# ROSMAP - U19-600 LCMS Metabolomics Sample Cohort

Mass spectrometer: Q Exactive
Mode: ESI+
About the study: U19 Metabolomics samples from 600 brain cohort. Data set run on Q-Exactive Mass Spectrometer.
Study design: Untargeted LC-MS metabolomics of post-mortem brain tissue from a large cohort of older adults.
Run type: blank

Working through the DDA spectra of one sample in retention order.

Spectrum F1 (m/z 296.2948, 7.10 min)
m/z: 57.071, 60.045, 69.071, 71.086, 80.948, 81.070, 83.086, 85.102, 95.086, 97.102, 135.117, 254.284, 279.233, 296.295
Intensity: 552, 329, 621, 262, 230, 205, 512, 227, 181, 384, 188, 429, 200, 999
annotation: C4H9+, C2H6NO+, C5H9+, C5H11+, -, C6H9+, C6H11+, C6H13+, C7H11+, C7H13+ (loss of C12H25NO), C10H15+ (loss of C9H23NO), -, -, precursor
Annotation?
The ion is C19H38NO+. Estimated probability 0.99.

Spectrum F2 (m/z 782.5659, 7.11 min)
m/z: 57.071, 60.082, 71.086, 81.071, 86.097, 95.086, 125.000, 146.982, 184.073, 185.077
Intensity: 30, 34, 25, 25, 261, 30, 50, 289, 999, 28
annotation: -, -, -, -, C5H12N+, -, -, C2H5NaO4P+, -, -
Which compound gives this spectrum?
The ion is C42H82NNaO8P+. Likely class: Glycerophospholipids. Estimated probability 0.95.

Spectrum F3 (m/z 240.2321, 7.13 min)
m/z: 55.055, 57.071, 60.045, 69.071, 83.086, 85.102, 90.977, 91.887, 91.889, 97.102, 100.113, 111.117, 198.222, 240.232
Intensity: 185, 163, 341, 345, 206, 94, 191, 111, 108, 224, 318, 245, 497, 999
annotation: C4H7+ (loss of C11H23NO), C4H9+ (loss of C11H21NO), C2H6NO+ (loss of C13H24), C5H9+ (loss of C10H21NO), C6H11+ (loss of C9H19NO), C6H13+ (loss of C9H17NO), -, -, -, C7H13+ (loss of C8H17NO), C6H14N+ (loss of C9H16O), C8H15+ (loss of C7H15NO), C13H28N+ (loss of C2H2O), precursor
What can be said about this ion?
The ion is C15H30NO+. Estimated probability 1.00.

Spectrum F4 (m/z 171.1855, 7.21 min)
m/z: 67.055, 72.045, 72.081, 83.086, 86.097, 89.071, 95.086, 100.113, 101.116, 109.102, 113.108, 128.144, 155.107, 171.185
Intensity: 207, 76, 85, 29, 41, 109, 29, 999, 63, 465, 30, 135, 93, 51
annotation: C5H7+ (loss of C5H16N2), -, C4H10N+ (loss of C6H13N), -, C5H12N+ (loss of C5H11N), -, -, C6H14N+ (loss of C4H9N), -, -, -, C8H18N+ (loss of C2H5N), -, precursor
What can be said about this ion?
C10H23N2+; most likely C10H22N2 as [M+H]+. No structure assigned. Estimated probability 0.90.

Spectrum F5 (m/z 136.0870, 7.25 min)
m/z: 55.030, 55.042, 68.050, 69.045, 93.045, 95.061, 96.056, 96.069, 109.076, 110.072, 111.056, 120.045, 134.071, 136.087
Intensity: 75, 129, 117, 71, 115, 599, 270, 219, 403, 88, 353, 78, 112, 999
annotation: C2H3N2+ (loss of C5H7N), -, C4H6N+ (loss of C3H4N2), C3H5N2+ (loss of C4H5N), C5H5N2+ (loss of C2H5N), C5H7N2+ (loss of C2H3N), C4H6N3+ (loss of C3H4), -, C6H9N2+ (loss of HCN), C5H8N3+ (loss of C2H2), -, -, -, precursor
Annotation?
The ion is C7H10N3+. Estimated probability 0.94.

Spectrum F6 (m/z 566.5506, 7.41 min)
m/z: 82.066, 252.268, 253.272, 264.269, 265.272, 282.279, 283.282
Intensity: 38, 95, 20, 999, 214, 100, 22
annotation: -, C17H34N+, -, C18H34N+, -, C18H36NO+, -
Which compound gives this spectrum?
Cer 18:1;O2/18:0, C36H71NO3, [M+H]+; ceramide by its class-specific fragments.

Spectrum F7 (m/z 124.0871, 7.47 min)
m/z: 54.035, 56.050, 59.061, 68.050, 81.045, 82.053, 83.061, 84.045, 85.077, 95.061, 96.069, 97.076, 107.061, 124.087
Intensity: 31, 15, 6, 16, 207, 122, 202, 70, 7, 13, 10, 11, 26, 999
annotation: C3H4N+ (loss of C3H6N2), C3H6N+ (loss of C3H4N2), -, C4H6N+ (loss of C2H4N2), C4H5N2+ (loss of C2H5N), -, C4H7N2+ (loss of C2H3N), -, -, C5H7N2+ (loss of CH3N), -, C5H9N2+ (loss of HCN), C6H7N2+ (loss of NH3), precursor
Which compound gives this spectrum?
The ion is C6H10N3+. Estimated probability 1.00.

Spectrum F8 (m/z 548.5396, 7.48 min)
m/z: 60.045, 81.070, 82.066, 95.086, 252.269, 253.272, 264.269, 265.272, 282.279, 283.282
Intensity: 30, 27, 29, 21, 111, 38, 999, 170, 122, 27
annotation: -, -, -, -, C17H34N+, -, C18H34N+, -, -, -
Which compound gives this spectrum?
Fragments are those of a ceramide. Mass fits Cer 18:1;O2/18:0, C36H71NO3, as [M+H-H2O]+. Double-bond positions are not determined.

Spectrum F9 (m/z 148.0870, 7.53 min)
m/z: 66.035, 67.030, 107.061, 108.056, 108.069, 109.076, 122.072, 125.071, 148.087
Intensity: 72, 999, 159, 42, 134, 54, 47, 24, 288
annotation: C4H4N+ (loss of C4H6N2), C3H3N2+ (loss of C5H7N), C6H7N2+ (loss of C2H3N), C5H6N3+ (loss of C3H4), C6H8N2+•, C6H9N2+ (loss of C2HN), C6H8N3+ (loss of C2H2), -, precursor
Which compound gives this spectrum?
The ion is C8H10N3+. Estimated probability 1.00.
Possible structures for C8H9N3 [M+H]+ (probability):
  5,7-dimethylimidazo[1,2-a]pyrimidine, Cc1cc(C)n2ccnc2n1 0.19
  none of these 0.81

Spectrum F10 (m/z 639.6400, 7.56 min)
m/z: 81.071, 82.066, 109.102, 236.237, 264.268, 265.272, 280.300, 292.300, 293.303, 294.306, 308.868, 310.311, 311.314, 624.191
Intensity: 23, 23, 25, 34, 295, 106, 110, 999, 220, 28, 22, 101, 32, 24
annotation: -, -, -, -, C18H34N+, -, C19H38N+, C20H38N+, -, -, -, C20H40NO+, -, -
Best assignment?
C40H83N2O3+; most likely C40H79NO3 as [M+NH4]+. No structure assigned. Likely class: Sphingolipids. Estimated probability 0.90.

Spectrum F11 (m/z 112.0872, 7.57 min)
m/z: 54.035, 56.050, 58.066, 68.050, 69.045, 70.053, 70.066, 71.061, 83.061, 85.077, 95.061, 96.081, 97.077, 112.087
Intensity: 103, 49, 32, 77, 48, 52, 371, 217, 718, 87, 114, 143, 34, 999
annotation: C3H4N+ (loss of C2H6N2), C3H6N+ (loss of C2H4N2), C3H8N+ (loss of C2H2N2), C4H6N+ (loss of CH4N2), C3H5N2+ (loss of C2H5N), -, C4H8N+ (loss of CH2N2), C3H7N2+ (loss of C2H3N), C4H7N2+ (loss of CH3N), C4H9N2+ (loss of HCN), C5H7N2+ (loss of NH3), -, -, precursor
Annotation?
The ion is C5H10N3+. Estimated probability 1.00.

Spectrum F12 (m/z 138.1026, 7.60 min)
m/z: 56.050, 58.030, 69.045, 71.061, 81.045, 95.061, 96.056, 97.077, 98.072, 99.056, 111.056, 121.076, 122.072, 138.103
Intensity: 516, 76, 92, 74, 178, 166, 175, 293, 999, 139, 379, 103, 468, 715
annotation: C3H6N+ (loss of C4H6N2), -, C3H5N2+ (loss of C4H7N), C3H7N2+ (loss of C4H5N), C4H5N2+ (loss of C3H7N), C5H7N2+ (loss of C2H5N), C4H6N3+ (loss of C3H6), C5H9N2+ (loss of C2H3N), C4H8N3+ (loss of C3H4), -, -, C7H9N2+ (loss of NH3), C6H8N3+ (loss of CH4), precursor
What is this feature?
The ion is C7H12N3+. Estimated probability 0.96.
